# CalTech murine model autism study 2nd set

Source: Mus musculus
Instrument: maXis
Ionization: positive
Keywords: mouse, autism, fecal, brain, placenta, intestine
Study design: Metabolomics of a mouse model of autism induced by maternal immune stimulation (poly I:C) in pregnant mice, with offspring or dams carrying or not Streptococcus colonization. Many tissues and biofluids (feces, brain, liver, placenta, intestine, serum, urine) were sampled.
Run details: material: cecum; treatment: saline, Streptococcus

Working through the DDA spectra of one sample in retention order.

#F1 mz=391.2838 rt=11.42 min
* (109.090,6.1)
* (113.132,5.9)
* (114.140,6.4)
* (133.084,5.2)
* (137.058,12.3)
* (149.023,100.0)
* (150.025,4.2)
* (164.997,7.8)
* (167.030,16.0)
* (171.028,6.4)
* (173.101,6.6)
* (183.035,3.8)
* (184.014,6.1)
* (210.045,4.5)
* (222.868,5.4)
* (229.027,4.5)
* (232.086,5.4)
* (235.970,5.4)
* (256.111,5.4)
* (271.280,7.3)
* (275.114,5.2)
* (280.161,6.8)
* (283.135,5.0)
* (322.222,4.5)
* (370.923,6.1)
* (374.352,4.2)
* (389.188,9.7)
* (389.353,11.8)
C24H39O4+; most likely C24H38O4 as [M+H]+. No structure assigned.
Assigned peaks: m/z 113.132 C8H17+; m/z 149.023 C8H5O3+

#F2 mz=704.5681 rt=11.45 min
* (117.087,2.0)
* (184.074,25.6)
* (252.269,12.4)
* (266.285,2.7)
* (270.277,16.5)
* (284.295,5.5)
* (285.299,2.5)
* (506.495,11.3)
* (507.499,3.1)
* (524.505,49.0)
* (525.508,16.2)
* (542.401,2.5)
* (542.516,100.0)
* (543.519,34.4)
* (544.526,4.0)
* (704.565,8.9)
C39H78NO9+; most likely C39H77NO9 as [M+H]+. No structure assigned.
Assigned peaks: m/z 184.074 C9H12O4+•; m/z 252.269 C17H34N+; m/z 284.295 C18H38NO+; m/z 506.495 C33H64NO2+; m/z 524.505 C33H66NO3+; m/z 542.516 C33H68NO4+; m/z 704.565 C39H78NO9+ (precursor)

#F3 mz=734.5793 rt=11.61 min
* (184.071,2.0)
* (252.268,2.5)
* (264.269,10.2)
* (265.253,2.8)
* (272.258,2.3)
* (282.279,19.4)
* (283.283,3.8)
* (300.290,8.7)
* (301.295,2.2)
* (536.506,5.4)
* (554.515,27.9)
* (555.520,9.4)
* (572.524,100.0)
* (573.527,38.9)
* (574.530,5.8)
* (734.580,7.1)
C40H80NO10+; most likely C40H79NO10 as [M+H]+. No structure assigned.
Assigned peaks: m/z 264.269 C18H34N+; m/z 282.279 C18H36NO+; m/z 300.290 C18H38NO2+; m/z 536.506 C34H66NO3+; m/z 554.515 C34H68NO4+; m/z 572.524 C34H70NO5+; m/z 734.580 C40H80NO10+ (precursor)

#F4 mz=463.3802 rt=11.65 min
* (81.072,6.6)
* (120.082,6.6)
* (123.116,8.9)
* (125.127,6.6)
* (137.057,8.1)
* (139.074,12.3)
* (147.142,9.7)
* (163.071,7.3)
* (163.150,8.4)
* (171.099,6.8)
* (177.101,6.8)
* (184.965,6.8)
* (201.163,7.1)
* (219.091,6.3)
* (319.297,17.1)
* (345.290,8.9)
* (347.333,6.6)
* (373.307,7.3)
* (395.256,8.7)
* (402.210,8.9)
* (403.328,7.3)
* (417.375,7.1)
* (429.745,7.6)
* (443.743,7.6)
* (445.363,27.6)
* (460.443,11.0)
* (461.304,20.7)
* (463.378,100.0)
Unassigned.

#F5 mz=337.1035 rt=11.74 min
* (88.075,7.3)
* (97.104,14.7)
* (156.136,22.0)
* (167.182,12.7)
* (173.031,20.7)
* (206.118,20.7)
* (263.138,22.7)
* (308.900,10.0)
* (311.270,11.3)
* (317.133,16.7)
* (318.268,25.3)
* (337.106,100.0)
Unknown.
